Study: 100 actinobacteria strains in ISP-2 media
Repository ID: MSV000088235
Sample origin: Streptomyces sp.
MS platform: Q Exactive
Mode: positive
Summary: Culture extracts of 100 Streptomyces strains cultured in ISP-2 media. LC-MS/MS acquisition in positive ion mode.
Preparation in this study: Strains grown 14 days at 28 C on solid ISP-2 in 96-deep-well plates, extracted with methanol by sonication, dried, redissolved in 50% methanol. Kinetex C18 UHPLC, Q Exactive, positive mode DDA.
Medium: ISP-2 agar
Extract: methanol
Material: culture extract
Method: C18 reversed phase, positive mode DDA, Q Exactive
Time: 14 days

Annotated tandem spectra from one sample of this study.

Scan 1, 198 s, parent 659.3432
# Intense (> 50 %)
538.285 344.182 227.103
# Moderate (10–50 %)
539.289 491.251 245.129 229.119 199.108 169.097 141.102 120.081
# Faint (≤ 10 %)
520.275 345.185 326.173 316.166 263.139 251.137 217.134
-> Ion C32H47N6O9+, likely [M+H]+ of C32H46N6O9; structure open. (p = 0.95).
Candidates for C32H46N6O9 [M+H]+, with the chance of each: CC(N)C(=O)N1CCCC1C(=O)NC(Cc1ccccc1)C(=O)N1CCCC1C(=O)NC(CCC(=O)O)C(=O)NC(C(=O)O)C(C)C (in silico) (0.23); none of these (0.77)
Peak assignments: 120.081 C8H10N+; 141.102 C7H13N2O+; 169.097 C8H13N2O2+; 199.108 C9H15N2O3+; 217.134 C13H17N2O+; 245.129 C14H17N2O2+; 263.139 C14H19N2O3+; 316.166 C17H22N3O3+; 344.182 C15H26N3O6+; 491.251 C24H35N4O7+; 520.275 C25H38N5O7+; 538.285 C25H40N5O8+; 539.289 C29H39N4O6+

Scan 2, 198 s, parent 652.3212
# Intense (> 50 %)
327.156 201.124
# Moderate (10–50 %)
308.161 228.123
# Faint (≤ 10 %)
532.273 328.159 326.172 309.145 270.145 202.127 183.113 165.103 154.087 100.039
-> No annotation.

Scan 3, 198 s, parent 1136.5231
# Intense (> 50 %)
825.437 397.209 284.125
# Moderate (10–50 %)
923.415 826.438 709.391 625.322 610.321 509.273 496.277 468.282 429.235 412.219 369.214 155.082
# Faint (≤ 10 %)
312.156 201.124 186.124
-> No annotation.

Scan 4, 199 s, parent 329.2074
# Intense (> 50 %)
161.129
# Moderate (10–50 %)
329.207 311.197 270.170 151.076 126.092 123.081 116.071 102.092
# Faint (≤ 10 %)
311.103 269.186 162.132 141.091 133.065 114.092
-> The ion is C16H29N2O5+. (p = 0.93).
Peak assignments: 102.092 C5H12NO+; 114.092 C6H12NO+; 116.071 C5H10NO2+; 123.081 C8H11O+; 126.092 C7H12NO+; 133.065 C9H9O+; 141.091 C8H13O2+; 151.076 C9H11O2+; 161.129 C7H17N2O2+; 269.186 C14H25N2O3+ (C2H4O2 lost); 270.170 C14H24NO4+ (C2H5NO lost); 311.197 C16H27N2O4+ (H2O lost); 329.207 C16H29N2O5+ precursor

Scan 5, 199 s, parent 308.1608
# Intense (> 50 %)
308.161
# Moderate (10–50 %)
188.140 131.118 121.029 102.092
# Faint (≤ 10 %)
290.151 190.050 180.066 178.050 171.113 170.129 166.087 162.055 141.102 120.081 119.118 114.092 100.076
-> Ion formula probably C15H22N3O4+. (p = 0.82).
Peak assignments: 100.076 C5H10NO+; 102.092 C5H12NO+; 114.092 C6H12NO+; 119.118 C5H15N2O+; 120.081 C8H10N+; 121.029 C7H5O2+; 131.118 C6H15N2O+; 141.102 C7H13N2O+; 162.055 C9H8NO2+; 166.087 C9H12NO2+; 170.129 C8H16N3O+; 171.113 C8H15N2O2+; 178.050 C9H8NO3+; 180.066 C9H10NO3+; 188.140 C8H18N3O2+; 190.050 C10H8NO3+; 290.151 C15H20N3O3+ (H2O lost); 308.161 C15H22N3O4+ precursor

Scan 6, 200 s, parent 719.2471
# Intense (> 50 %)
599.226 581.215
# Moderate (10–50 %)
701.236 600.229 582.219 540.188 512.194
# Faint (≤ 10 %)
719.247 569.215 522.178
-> Formula only (level 4): C34H39FN2O14, [M+H]+.
Peak assignments: 701.236 C34H38FN2O13+ (H2O lost); 719.247 C34H40FN2O14+ precursor

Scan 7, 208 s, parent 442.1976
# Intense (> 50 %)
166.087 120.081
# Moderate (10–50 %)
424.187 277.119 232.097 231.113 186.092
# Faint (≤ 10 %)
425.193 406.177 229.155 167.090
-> Ion C23H28N3O6+, likely [M+H]+ of C23H27N3O6; structure open. Likely class: Carboxylic acids and derivatives. (p = 1.00).
Candidates for C23H27N3O6 [M+H]+, with the chance of each: NC(CCC(=O)NC(Cc1ccccc1)C(=O)NC(Cc1ccccc1)C(=O)O)C(=O)O (in silico) (0.09); NC(CCC(=O)NC(Cc1ccccc1)C(=O)O)C(=O)NC(Cc1ccccc1)C(=O)O (in silico) (0.08); Glu-Phe-Phe, NC(CCC(=O)O)C(=O)NC(Cc1ccccc1)C(=O)NC(Cc1ccccc1)C(=O)O (0.04); none of these (0.79)
Peak assignments: 120.081 C8H10N+; 166.087 C9H12NO2+; 186.092 C12H12NO+; 229.155 C11H21N2O3+; 231.113 C13H15N2O2+; 232.097 C13H14NO3+; 277.119 C14H17N2O4+; 406.177 C23H24N3O4+ (2 H2O lost); 424.187 C23H26N3O5+ (H2O lost)

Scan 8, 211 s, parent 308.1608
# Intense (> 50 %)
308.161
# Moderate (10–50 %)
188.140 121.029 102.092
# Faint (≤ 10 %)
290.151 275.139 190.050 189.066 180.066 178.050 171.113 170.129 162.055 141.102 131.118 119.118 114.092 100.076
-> Ion formula probably C15H22N3O4+. (p = 0.82).
Peak assignments: 100.076 C5H10NO+; 102.092 C5H12NO+; 114.092 C6H12NO+; 119.118 C5H15N2O+; 121.029 C7H5O2+; 131.118 C6H15N2O+; 141.102 C7H13N2O+; 162.055 C9H8NO2+; 170.129 C8H16N3O+; 171.113 C8H15N2O2+; 178.050 C9H8NO3+; 180.066 C9H10NO3+; 188.140 C8H18N3O2+; 189.066 C10H9N2O2+; 190.050 C10H8NO3+; 290.151 C15H20N3O3+ (H2O lost); 308.161 C15H22N3O4+ precursor

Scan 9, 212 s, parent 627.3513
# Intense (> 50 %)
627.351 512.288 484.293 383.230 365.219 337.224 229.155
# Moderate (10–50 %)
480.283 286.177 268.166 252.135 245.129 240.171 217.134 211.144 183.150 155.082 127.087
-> Ion C32H47N6O7+, likely [M+H]+ of C32H46N6O7; structure open. Likely class: Polypeptides. (p = 0.91).
Candidates for C32H46N6O7 [M+H]+, with the chance of each: Isoleucine, L-prolyl-phenylalanyl-prolylglycyl-prolyl-, CCC(C)C(NC(=O)C1CCCN1C(=O)CNC(=O)C1CCCN1C(=O)C(Cc1ccccc1)NC(=O)C1CCCN1)C(=O)O (0.12); CC(C)CC(NC(=O)C1CCCN1C(=O)CNC(=O)C1CCCN1C(=O)C(N)Cc1ccccc1)C(=O)N1CCCC1C(=O)O (in silico) (0.03); none of these (0.85)
Peak assignments: 127.087 C6H11N2O+; 155.082 C7H11N2O2+; 183.150 C10H19N2O+; 211.144 C11H19N2O2+; 217.134 C13H17N2O+; 229.155 C11H21N2O3+; 240.171 C12H22N3O2+; 245.129 C14H17N2O2+; 252.135 C12H18N3O3+; 268.166 C13H22N3O3+; 286.177 C13H24N3O4+; 365.219 C18H29N4O4+; 383.230 C18H31N4O5+; 480.283 C23H38N5O6+; 484.293 C26H38N5O4+; 512.288 C27H38N5O5+; 627.351 C32H47N6O7+ precursor

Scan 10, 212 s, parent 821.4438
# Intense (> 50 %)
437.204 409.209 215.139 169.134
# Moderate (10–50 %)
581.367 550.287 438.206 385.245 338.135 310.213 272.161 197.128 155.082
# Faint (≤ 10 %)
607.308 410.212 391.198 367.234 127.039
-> Ion C38H61N8O12+, likely [M+H]+ of C38H60N8O12; structure open. (p = 0.91).
Candidates for C38H60N8O12 [M+H]+, with the chance of each: CC(C)CC(NC(=O)C(NC(=O)C1CCCN1C(=O)C(CCC(=O)O)NC(=O)C1CCC(=O)N1)C(C)C)C(=O)NCC(=O)N1CCCC1C(=O)NC(C(=O)O)C(C)C (in silico) (0.20); none of these (0.80)
Peak assignments: 127.039 C6H7O3+; 155.082 C7H11N2O2+; 169.134 C9H17N2O+; 197.128 C10H17N2O2+; 215.139 C10H19N2O3+; 310.213 C16H28N3O3+

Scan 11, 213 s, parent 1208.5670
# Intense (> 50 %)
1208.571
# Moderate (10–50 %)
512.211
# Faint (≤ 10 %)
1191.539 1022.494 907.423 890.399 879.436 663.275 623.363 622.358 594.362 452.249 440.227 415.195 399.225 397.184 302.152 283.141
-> Unknown.

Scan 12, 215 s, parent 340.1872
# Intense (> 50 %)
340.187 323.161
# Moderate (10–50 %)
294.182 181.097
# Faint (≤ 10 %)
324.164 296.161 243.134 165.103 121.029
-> Ion C16H26N3O5+, likely [M+H]+ of C16H25N3O5; structure open. (p = 0.71).
Peak assignments: 121.029 C7H5O2+; 165.103 C9H13N2O+; 181.097 C9H13N2O2+; 243.134 C11H19N2O4+ (C5H7NO lost); 294.182 C15H24N3O3+ (CH2O2 lost); 296.161 C14H22N3O4+ (C2H4O lost); 323.161 C16H23N2O5+ (NH3 lost); 340.187 C16H26N3O5+ precursor
